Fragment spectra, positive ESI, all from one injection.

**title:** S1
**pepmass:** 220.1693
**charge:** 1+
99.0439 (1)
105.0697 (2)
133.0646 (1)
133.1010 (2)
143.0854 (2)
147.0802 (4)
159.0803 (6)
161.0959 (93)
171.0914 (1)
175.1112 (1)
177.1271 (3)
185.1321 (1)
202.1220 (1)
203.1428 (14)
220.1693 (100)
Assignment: The ion is C14H22NO+. Observed at 2.7 min.

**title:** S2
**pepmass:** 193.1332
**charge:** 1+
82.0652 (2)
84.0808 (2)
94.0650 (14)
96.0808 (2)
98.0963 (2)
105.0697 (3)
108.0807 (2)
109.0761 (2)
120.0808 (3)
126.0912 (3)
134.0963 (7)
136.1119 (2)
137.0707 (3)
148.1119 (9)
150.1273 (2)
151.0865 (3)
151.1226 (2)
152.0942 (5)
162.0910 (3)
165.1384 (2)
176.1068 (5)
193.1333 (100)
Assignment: Assigned ions: 148.1119 C10H14N+, 134.0963 C9H12N+, 94.0650 C6H8N+. The ion is C11H17N2O+. Observed at 2.8 min.

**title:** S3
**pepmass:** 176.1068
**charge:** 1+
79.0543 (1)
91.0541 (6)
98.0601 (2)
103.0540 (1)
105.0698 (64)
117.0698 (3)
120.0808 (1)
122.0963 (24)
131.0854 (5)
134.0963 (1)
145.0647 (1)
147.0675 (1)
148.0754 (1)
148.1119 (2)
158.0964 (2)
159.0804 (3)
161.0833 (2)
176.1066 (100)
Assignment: Neutral losses: CH3NO (formamide (or NH3 + CO)) to 131.0854. Marker ions: 91.0541 benzyl/tropylium. C3 1 N-Acyl 2-phenylethylamine, C11H13NO, [M+H]+, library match (level 2). SMILES c1cccc(CCNC(=O)C=C)c1. Observed at 2.8 min.

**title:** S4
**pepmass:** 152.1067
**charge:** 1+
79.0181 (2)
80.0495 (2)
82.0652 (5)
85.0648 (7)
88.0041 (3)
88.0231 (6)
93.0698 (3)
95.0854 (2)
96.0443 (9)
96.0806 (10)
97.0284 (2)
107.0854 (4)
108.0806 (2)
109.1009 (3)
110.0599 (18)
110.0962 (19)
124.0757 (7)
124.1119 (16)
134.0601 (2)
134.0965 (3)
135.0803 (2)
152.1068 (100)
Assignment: The ion is C9H14NO+. Observed at 2.8 min.

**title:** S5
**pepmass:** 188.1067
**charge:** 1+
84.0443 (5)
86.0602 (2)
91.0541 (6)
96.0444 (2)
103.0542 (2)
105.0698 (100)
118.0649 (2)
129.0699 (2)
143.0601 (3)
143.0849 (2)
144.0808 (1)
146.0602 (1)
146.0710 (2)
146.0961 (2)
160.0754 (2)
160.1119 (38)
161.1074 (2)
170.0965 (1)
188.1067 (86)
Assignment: The ion is C12H14NO+. Observed at 2.8 min.

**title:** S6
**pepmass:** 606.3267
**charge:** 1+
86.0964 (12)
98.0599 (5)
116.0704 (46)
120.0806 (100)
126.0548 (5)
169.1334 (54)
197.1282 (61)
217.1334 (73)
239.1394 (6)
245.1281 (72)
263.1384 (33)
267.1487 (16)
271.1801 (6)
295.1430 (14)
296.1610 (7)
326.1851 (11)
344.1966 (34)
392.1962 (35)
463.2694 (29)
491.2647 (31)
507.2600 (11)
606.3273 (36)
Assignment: Fragment formulas: 245.1281 C14H17N2O2+, 217.1334 C13H17N2O+, 197.1282 C10H17N2O2+, 120.0806 C8H10N+. Likely formula C33H43N5O6 ([M+H]+, ion C33H44N5O6+). Class: Polypeptides. Observed at 2.9 min.
Structure candidates for C33H43N5O6 [M+H]+, most likely first: CC(C)C(N)C(=O)N1CCCC1C(=O)NC(Cc1ccccc1)C(=O)NC(Cc1ccccc1)C(=O)N1CCCC1C(=O)O (in silico), p=22% | something else, p=78%

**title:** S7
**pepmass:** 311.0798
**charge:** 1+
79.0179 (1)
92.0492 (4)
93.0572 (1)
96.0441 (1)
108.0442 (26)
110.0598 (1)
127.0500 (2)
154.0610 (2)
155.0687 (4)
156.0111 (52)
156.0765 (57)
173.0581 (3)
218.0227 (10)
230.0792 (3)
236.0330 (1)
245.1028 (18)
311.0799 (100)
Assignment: [M+H]+, C12H14N4O4S, COc1cc(NS(=O)(=O)c2ccc(N)cc2)nc(OC)n1, Sulfadimethoxine [level 2]. Belongs to Benzenoids / Benzene and substituted derivatives. Observed at 2.9 min.

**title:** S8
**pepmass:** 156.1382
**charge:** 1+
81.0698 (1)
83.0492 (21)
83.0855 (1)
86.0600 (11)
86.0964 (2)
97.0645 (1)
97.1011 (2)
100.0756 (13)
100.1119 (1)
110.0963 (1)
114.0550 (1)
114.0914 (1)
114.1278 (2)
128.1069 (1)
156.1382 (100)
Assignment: Peaks explained: 100.0756 C5H10NO+, 83.0492 C5H7O+. Likely formula C9H17NO ([M+H]+, ion C9H18NO+). Observed at 2.9 min.
Structure candidates for C9H17NO [M+H]+, most likely first: 3-methyl-N-(2-methylpropyl)but-2-enamide, CC(C)=CC(=O)NCC(C)C, p=34% | N-pentylbut-2-enamide, CC=CC(=O)NCCCCC, p=13% | something else, p=53%

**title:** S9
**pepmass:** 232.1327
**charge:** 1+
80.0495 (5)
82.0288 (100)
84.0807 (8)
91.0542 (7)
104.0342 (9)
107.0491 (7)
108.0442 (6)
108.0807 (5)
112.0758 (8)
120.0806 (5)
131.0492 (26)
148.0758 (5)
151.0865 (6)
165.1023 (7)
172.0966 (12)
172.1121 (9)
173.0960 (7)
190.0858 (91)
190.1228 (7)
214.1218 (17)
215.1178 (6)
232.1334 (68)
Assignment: The ion is C14H18NO2+. Observed at 3.0 min.

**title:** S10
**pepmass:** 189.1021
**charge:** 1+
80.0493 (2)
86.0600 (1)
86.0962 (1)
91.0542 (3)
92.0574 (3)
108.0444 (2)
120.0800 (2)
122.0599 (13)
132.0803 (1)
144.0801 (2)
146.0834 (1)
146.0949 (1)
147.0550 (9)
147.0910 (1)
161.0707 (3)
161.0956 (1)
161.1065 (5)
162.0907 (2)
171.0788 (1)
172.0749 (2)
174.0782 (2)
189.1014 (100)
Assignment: Fragment formulas: 161.1065 C10H13N2+, 147.0550 C8H7N2O+, 122.0599 C7H8NO+. The ion is C11H13N2O+. Observed at 3.0 min.

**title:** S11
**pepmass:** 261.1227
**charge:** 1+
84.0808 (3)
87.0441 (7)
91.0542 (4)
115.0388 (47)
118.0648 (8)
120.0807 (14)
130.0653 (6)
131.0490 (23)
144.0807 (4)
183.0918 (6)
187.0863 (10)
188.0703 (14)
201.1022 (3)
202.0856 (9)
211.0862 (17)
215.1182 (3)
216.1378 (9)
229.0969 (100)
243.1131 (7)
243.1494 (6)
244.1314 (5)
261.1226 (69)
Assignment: The ion is C14H17N2O3+. Observed at 3.1 min.

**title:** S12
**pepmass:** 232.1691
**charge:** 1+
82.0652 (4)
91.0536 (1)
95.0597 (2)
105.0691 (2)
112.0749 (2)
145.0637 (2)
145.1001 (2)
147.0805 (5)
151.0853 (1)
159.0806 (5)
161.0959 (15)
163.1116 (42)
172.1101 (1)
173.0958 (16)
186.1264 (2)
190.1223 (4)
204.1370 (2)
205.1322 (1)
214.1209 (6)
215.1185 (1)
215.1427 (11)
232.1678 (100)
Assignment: Unassigned. Observed at 3.1 min.

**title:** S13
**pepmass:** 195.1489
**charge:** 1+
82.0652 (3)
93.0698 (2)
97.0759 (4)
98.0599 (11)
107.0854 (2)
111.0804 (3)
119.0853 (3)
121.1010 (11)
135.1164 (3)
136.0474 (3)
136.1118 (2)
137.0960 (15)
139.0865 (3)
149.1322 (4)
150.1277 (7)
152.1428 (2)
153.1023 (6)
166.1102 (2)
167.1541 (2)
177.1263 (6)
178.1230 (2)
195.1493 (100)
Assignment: Peaks explained: 137.0960 C9H13O+, 98.0599 C5H8NO+. The ion is C11H19N2O+. Observed at 3.1 min.

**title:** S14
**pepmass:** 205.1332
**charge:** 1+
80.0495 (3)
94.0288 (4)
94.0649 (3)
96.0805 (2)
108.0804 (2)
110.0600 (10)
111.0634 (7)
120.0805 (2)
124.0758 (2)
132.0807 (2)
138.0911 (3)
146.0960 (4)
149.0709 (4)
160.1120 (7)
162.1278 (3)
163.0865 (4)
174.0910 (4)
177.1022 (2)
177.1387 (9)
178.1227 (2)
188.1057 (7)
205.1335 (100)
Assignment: The ion is C12H17N2O+. Observed at 3.2 min.

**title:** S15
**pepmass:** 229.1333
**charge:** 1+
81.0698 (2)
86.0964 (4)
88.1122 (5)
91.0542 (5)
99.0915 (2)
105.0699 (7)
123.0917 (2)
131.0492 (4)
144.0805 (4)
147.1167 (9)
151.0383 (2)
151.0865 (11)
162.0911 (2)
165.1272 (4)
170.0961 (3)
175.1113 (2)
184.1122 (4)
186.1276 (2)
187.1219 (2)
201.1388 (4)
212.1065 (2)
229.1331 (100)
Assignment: Likely formula C14H16N2O ([M+H]+, ion C14H17N2O+). Observed at 3.2 min.

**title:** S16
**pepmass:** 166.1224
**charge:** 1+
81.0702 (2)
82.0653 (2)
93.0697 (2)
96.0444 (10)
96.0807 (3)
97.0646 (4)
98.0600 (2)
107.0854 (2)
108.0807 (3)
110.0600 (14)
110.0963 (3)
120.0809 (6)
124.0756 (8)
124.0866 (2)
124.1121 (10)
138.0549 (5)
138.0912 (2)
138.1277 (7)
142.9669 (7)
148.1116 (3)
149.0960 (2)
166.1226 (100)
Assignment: The ion is C10H16NO+. Observed at 3.3 min.

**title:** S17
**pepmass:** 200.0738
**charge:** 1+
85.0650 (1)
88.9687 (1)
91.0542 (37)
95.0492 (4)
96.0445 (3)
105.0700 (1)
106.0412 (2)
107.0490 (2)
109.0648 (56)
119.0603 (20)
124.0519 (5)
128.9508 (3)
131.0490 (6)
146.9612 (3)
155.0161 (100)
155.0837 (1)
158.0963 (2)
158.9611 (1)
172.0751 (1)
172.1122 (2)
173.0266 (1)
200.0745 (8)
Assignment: The ion is C9H14NO2S+. Class: Benzene and substituted derivatives. Observed at 3.3 min.

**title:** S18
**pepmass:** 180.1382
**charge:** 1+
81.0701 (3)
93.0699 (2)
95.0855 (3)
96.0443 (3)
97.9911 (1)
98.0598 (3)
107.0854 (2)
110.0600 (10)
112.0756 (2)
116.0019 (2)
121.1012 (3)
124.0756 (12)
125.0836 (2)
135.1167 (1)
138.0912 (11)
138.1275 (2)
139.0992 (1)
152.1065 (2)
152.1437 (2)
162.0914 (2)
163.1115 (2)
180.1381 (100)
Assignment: Assigned ions: 138.0912 C8H12NO+, 124.0756 C7H10NO+, 121.1012 C9H13+, 110.0600 C6H8NO+, 96.0443 C5H6NO+, 95.0855 C7H11+. The ion is C11H18NO+. Observed at 3.3 min.

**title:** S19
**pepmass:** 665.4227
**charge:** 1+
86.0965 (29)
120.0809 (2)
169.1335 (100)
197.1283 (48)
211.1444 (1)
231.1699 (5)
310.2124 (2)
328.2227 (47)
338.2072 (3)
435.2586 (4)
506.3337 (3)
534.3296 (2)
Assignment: Assigned ions: 197.1283 C10H17N2O2+, 169.1335 C9H17N2O+. Likely formula C33H56N6O8 ([M+H]+, ion C33H57N6O8+). Class: Polypeptides. Observed at 3.3 min.

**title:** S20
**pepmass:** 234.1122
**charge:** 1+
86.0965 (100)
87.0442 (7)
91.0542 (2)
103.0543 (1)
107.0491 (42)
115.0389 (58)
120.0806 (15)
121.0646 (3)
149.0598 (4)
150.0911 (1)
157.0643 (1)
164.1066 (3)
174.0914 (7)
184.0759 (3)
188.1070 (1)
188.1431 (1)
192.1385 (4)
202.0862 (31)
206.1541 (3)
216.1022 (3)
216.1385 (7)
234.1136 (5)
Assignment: The ion is C13H16NO3+. Observed at 3.4 min.
Structure candidates for C13H15NO3 [M+H]+, most likely first: methyl 4-(2,3-dihydroindol-1-yl)-4-oxobutanoate, COC(=O)CCC(=O)N1CCc2ccccc21, p=18% | COC(=O)CCC(=O)NC=Cc1ccccc1 (in silico), p=6% | something else, p=76%

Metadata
Sample origin: Homo sapiens
Instrument: Q Exactive
Extract: methanol-water (1:1)
Method: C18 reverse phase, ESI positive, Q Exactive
Material: tooth powder
Clinical group: no disease reported
Dataset: phase2 1000 teeth
Keywords: Teeth, Stains
Accession: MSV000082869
